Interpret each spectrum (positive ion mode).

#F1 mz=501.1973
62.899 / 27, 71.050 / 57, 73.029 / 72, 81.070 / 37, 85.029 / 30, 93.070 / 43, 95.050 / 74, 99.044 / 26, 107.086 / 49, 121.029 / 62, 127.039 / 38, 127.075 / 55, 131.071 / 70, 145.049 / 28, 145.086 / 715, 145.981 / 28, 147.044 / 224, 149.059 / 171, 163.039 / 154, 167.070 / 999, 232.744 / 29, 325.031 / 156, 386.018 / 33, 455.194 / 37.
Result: Best ion formula, uncertain: C23H33O12+. Estimated probability 0.81. tR 5.2 min.
Fragment ions: 167.070: C9H11O3+ | 163.039: C9H7O3+ | 149.059: C9H9O2+ | 147.044: C9H7O2+ | 145.086: C7H13O3+ | 131.071: C6H11O3+ | 127.075: C7H11O2+ | 121.029: C7H5O2+ | 107.086: C8H11+ | 95.050: C6H7O+ | 93.070: C7H9+ | 73.029: C3H5O2+ | 71.050: C4H7O+

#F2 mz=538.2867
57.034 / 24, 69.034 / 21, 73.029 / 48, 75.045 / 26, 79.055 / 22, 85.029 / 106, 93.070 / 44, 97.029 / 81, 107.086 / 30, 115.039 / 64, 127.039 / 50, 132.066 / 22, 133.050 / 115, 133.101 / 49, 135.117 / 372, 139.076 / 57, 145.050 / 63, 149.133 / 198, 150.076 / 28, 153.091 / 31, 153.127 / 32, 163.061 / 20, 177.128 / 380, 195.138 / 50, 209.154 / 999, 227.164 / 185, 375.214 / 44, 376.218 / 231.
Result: Likely formula C24H40O12 ([M+NH4]+, ion C24H44NO12+). Estimated probability 0.98. tR 5.3 min.
Fragment ions: 227.164: C13H23O3+ | 209.154: C13H21O2+ | 195.138: C12H19O2+ | 177.128: C12H17O+ | 149.133: C11H17+ | 145.050: C6H9O4+ | 139.076: C8H11O2+ | 135.117: C10H15+ | 133.101: C10H13+ | 133.050: C5H9O4+ | 127.039: C6H7O3+ | 115.039: C5H7O3+ | 97.029: C5H5O2+ | 93.070: C7H9+ | 85.029: C4H5O2+ | 73.029: C3H5O2+

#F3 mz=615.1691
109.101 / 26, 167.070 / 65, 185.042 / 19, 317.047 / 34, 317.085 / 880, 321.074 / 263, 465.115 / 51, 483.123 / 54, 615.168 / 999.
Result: The ion is C28H32NaO14+. Estimated probability 0.98. tR 5.3 min.
Structure candidates for C28H32O14 [M+Na]+, most likely first: Agalloside, COc1ccc(-c2cc(=O)c3c(OC4OC(COC5OCC(O)C(O)C5O)C(O)C(O)C4O)cc(OC)cc3o2)cc1, p=12% | COc1ccc(-c2cc(=O)c3c(OC)cc(OC4OC(COC5OCC(O)C(O)C5O)C(O)C(O)C4O)cc3o2)cc1, p=4% | COc1ccc(-c2cc(=O)oc3cc(OC)cc(OC4OC(COC5OCC(O)C(O)C5O)C(O)C(O)C4O)c23)cc1, p=3% | other, p=81%
Fragment ions: 615.168: C28H32NaO14+ precursor | 465.115: C23H22NaO9+ | 321.074: C17H14NaO5+ | 317.085: C11H18NaO9+ | 167.070: C9H11O3+

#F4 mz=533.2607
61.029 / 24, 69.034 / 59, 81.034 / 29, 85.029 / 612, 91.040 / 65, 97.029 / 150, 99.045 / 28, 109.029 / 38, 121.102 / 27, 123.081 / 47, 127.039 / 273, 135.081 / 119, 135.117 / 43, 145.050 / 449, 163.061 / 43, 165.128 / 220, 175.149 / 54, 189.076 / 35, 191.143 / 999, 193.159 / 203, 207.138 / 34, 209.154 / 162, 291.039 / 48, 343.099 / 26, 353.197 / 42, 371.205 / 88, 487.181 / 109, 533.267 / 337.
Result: The ion is C25H41O12+. Estimated probability 0.98. tR 5.4 min.
Fragment ions: 533.267: C25H41O12+ precursor | 353.197: C19H29O6+ | 209.154: C13H21O2+ | 193.159: C13H21O+ | 191.143: C13H19O+ | 175.149: C13H19+ | 165.128: C11H17O+ | 163.061: C6H11O5+ | 145.050: C6H9O4+ | 135.117: C10H15+ | 135.081: C9H11O+ | 127.039: C6H7O3+ | 123.081: C8H11O+ | 97.029: C5H5O2+ | 91.040: C3H7O3+ | 85.029: C4H5O2+ | 69.034: C4H5O+

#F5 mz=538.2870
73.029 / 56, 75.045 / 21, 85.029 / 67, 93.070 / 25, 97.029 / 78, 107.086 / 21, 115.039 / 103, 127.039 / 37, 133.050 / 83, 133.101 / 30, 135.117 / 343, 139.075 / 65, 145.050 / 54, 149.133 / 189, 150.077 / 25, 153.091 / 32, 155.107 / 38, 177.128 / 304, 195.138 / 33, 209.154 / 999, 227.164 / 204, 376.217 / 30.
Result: Likely formula C24H40O12 ([M+NH4]+, ion C24H44NO12+). Estimated probability 0.99. tR 5.4 min.
Fragment ions: 227.164: C13H23O3+ | 209.154: C13H21O2+ | 177.128: C12H17O+ | 149.133: C11H17+ | 145.050: C6H9O4+ | 139.075: C8H11O2+ | 135.117: C10H15+ | 133.050: C5H9O4+ | 115.039: C5H7O3+ | 97.029: C5H5O2+ | 85.029: C4H5O2+ | 73.029: C3H5O2+

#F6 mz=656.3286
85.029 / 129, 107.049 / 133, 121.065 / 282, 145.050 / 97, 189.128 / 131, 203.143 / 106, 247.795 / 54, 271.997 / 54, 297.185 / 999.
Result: Likely formula C32H46O13 ([M+NH4]+, ion C32H50NO13+). Estimated probability 0.93. tR 5.4 min.
Fragment ions: 297.185: C20H25O2+ | 203.143: C14H19O+ | 189.128: C13H17O+ | 145.050: C6H9O4+ | 121.065: C8H9O+ | 107.049: C7H7O+ | 85.029: C4H5O2+

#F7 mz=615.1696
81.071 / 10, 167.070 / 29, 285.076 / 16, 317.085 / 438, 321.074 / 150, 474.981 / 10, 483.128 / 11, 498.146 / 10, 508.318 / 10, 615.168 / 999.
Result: The ion is C28H32NaO14+. Estimated probability 0.98. tR 5.5 min.
Structure candidates for C28H32O14 [M+Na]+, most likely first: Agalloside, COc1ccc(-c2cc(=O)c3c(OC4OC(COC5OCC(O)C(O)C5O)C(O)C(O)C4O)cc(OC)cc3o2)cc1, p=13% | COc1ccc(-c2cc(=O)c3c(OC)cc(OC4OC(COC5OCC(O)C(O)C5O)C(O)C(O)C4O)cc3o2)cc1, p=4% | COc1ccc(-c2cc(=O)oc3cc(OC)cc(OC4OC(COC5OCC(O)C(O)C5O)C(O)C(O)C4O)c23)cc1, p=3% | other, p=80%
Fragment ions: 615.168: C28H32NaO14+ precursor | 321.074: C17H14NaO5+ | 317.085: C11H18NaO9+ | 167.070: C9H11O3+

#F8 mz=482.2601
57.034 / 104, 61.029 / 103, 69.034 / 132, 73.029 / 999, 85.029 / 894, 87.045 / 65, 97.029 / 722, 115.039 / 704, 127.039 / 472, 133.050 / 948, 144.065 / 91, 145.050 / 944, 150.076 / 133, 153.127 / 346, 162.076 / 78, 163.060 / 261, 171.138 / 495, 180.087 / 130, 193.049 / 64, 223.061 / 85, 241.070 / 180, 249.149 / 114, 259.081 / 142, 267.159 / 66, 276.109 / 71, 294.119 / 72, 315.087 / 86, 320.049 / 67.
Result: Likely formula C21H36O11 ([M+NH4]+, ion C21H40NO11+). Estimated probability 0.97. tR 5.6 min.
Fragment ions: 294.119: C11H20NO8+ | 276.109: C11H18NO7+ | 259.081: C11H15O7+ | 249.149: C15H21O3+ | 241.070: C11H13O6+ | 223.061: C11H11O5+ | 193.049: C10H9O4+ | 180.087: C6H14NO5+ | 171.138: C10H19O2+ | 163.060: C6H11O5+ | 162.076: C6H12NO4+ | 153.127: C10H17O+ | 150.076: C5H12NO4+ | 145.050: C6H9O4+ | 133.050: C5H9O4+ | 127.039: C6H7O3+ | 115.039: C5H7O3+ | 97.029: C5H5O2+ | 87.045: C4H7O2+ | 85.029: C4H5O2+ | 73.029: C3H5O2+ | 69.034: C4H5O+ | 61.029: C2H5O2+ | 57.034: C3H5O+

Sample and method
Organism: Betula populifolia
Instrument: Orbitrap Fusion
Study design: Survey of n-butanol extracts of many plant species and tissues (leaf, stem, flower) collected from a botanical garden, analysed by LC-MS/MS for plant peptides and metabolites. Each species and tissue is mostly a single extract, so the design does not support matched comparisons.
Material: leaf
Setting: botanical garden, adult live plants
Study: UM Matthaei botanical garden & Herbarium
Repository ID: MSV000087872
